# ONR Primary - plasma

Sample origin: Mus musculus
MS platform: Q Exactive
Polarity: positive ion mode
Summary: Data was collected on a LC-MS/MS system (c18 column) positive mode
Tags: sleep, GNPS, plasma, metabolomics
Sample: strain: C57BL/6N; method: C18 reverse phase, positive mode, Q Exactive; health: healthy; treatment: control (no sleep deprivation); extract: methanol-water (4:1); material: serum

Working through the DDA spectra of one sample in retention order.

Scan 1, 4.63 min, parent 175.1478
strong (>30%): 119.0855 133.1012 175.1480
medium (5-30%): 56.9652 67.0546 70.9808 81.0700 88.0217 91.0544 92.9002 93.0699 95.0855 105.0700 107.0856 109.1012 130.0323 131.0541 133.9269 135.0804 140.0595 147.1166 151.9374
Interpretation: Peaks explained: 147.1166 C11H15+, 133.1012 C10H13+, 119.0855 C9H11+, 109.1012 C8H13+, 107.0856 C8H11+, 105.0700 C8H9+. Ion formula C13H19+; adduct and structure open. May be an in-source fragment.

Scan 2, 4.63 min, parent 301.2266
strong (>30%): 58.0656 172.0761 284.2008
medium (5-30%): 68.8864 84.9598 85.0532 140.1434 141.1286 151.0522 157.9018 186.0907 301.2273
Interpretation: Ion formula C19H29N2O+; adduct and structure open.

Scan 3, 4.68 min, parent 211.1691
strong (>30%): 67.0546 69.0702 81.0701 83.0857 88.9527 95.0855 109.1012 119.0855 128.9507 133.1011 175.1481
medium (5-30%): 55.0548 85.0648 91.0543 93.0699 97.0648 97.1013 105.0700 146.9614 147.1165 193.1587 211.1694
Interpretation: Ion formula C13H23O2+; adduct and structure open.

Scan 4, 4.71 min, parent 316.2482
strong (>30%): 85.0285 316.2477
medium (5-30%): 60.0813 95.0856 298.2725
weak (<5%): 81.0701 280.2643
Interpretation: Lipid: CAR 10:0 (C17H33NO4, [M+H]+).

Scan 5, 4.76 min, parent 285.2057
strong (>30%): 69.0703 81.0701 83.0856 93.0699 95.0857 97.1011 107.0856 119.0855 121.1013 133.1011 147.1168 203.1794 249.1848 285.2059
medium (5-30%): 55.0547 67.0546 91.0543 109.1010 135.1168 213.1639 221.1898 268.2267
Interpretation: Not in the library, but it fragments like Nephromopsic acid (CCCCCCCCCCCCCC1OC(=O)C(C)C1C(=O)O) offset by -42.0470 = -C3H6. Ion C16H29O4+, neutral C16H28O4. Reads as C3H6 fewer (shorter chain). The formula is firmer than the structure.

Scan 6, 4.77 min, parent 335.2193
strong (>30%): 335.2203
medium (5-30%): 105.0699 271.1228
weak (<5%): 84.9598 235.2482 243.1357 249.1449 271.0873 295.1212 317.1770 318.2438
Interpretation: C18H32NaO4+; most likely C18H32O4 as [M+Na]+. No structure assigned.

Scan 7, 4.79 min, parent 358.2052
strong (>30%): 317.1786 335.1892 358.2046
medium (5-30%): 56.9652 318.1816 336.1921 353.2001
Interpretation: No annotation.

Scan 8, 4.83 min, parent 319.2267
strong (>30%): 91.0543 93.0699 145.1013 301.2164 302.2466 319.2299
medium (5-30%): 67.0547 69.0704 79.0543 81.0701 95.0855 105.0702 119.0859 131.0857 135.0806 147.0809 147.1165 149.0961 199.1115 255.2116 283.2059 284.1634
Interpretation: Assigned ions: 301.2164 C20H29O2+, 145.1013 C11H13+, 93.0699 C7H9+, 91.0543 C7H7+. Ion formula C20H31O3+; adduct and structure open.
Chance of each structure: Prostaglandin A1, CCCCCC(O)C=CC1C=CC(=O)C1CCCCCCC(=O)O as [M+H-H2O]+ (30%); Epoxyeicosatetraenoic acid, O=C(O)CCCCCCCCCCCC=CC=CC=CC1=CO1 as [M+H]+ (3%); not listed (67%)

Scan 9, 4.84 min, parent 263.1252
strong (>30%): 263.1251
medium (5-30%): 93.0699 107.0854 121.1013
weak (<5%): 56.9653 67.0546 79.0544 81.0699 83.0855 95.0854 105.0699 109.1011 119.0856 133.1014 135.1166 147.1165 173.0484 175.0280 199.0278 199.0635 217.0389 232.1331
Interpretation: Ion formula C13H20NaO4+; adduct and structure open. Another ion of the same compound would help confirm this.

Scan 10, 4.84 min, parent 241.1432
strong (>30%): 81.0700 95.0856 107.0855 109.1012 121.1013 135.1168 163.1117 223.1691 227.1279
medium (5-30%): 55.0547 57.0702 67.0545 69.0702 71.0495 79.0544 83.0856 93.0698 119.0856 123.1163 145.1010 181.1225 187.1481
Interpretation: Fragments: 227.1279 C12H19O4+, 163.1117 C11H15O+, 135.1168 C10H15+, 109.1012 C8H13+, 95.0856 C7H11+, 81.0700 C6H9+. C13H21O4+; most likely C13H20O4 as [M+H]+. No structure assigned.

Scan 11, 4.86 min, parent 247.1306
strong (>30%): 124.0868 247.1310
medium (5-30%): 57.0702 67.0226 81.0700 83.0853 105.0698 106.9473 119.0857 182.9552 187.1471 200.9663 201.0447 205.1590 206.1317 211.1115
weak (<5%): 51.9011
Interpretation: Ion formula C13H20NaO3+; adduct and structure open. Another ion of the same compound would help confirm this.

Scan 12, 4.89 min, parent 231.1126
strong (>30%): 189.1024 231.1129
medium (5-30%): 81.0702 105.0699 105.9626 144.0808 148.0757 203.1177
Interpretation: Ion formula C13H15N2O2+; adduct and structure open.

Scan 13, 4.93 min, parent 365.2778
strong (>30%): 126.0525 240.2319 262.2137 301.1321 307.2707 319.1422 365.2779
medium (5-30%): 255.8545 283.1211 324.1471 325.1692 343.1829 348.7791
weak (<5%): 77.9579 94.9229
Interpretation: Lauramidopropyl betaine, CCCCCCCCCCCC(=O)NCCC[N+](C)(C)CC(=O)[O-] or a close isomer (C19H38N2O3, [M+Na]+).
Chance of each structure for C19H38N2O3 [M+Na]+: Lauramidopropyl betaine, CCCCCCCCCCCC(=O)NCCC[N+](C)(C)CC(=O)[O-] (97%); not listed (3%)

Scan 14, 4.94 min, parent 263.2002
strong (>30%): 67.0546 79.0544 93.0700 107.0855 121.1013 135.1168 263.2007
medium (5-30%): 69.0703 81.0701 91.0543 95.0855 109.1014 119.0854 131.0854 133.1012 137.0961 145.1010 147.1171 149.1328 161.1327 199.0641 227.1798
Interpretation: Assigned ions: 121.1013 C9H13+, 107.0855 C8H11+, 93.0700 C7H9+. Ion formula C17H27O2+; adduct and structure open.

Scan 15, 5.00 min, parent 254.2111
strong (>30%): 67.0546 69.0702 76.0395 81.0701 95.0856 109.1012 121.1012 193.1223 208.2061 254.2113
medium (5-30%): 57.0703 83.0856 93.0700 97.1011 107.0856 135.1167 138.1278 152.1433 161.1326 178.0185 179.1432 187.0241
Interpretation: Ion formula C15H28NO2+; adduct and structure open.

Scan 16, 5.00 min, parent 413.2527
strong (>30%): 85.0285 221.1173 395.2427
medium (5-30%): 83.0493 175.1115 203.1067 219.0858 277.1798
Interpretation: Assigned ions: 395.2427 C22H35O6+, 221.1173 C13H17O3+, 85.0285 C4H5O2+. Ion formula probably C22H37O7+.

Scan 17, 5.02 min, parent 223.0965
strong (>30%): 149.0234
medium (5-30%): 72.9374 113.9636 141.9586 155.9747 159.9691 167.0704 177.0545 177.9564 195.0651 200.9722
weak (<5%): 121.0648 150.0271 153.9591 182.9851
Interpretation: Diethyl phthalate, CCOC(=O)c1ccccc1C(=O)OCC; C12H14O4, [M+H]+. No standard was run. Class: Benzene and substituted derivatives.
Chance of each structure for C12H14O4 [M+H]+: Diethyl phthalate, CCOC(=O)c1ccccc1C(=O)OCC (92%); not listed (8%)

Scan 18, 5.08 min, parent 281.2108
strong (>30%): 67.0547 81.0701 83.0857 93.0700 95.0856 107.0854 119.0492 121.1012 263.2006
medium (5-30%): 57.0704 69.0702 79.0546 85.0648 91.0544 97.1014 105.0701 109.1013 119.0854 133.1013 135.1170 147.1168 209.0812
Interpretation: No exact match. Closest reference: FA 18:3;O ([M+H]+ 295.2268), shifted by -14.0157 (-CH2). Likely C17H28O3, observed as [M+H]+. The link is tentative.

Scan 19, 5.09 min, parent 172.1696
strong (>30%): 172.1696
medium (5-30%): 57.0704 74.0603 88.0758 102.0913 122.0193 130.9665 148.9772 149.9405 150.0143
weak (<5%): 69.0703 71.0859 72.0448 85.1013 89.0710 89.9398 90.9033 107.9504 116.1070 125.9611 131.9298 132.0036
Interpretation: C10H22NO+; most likely C10H21NO as [M+H]+. No structure assigned.
Chance of each structure for C10H21NO [M+H]+: Decanamide, CCCCCCCCCC(N)=O (48%); not listed (52%)

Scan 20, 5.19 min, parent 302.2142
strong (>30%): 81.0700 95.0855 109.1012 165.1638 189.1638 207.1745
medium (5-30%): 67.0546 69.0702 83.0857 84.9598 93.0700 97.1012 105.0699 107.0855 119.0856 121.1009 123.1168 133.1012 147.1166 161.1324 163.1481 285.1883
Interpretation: Ion formula probably C16H32NO2S+.

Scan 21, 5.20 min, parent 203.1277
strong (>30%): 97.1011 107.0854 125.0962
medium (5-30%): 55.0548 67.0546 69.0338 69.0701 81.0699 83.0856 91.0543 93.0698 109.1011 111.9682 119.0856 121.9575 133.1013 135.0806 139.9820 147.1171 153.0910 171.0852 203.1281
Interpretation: Peaks explained: 125.0962 C8H13O+, 97.1011 C7H13+. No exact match. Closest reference: Azelaic acid, O=C(O)CCCCCCCC(=O)O ([M+H]+ 189.1121), shifted by +14.0157 (+CH2). That gives C10H18O4 ([M+H]+). Treat the relationship as a lead only.

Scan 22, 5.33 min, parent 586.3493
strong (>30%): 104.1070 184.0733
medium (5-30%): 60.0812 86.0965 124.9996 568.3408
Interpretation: Lipid PC 22:4 (C30H52NO8P, [M+H]+); chains and positions are not fixed.

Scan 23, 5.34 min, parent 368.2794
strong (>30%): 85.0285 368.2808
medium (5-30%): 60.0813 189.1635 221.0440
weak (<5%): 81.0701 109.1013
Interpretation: Peaks explained: 189.1635 C14H21+, 109.1013 C8H13+, 85.0285 C4H5O2+, 81.0701 C6H9+, 60.0813 C3H10N+. Ion formula C21H38NO4+; adduct and structure open. Class: Fatty Acyls.

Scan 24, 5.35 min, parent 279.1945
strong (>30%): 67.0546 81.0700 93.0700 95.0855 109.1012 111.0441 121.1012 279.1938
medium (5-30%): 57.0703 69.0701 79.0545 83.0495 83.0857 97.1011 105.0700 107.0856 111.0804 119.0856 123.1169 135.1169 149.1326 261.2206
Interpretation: Fragments: 111.0441 C6H7O2+, 109.1012 C8H13+, 95.0855 C7H11+, 81.0700 C6H9+. Ion formula C17H27O3+; adduct and structure open.

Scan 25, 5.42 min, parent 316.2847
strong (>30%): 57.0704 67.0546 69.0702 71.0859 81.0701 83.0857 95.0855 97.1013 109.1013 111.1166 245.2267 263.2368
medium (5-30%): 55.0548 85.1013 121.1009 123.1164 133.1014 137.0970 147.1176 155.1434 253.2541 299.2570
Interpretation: Ion formula C18H38NO3+; adduct and structure open.
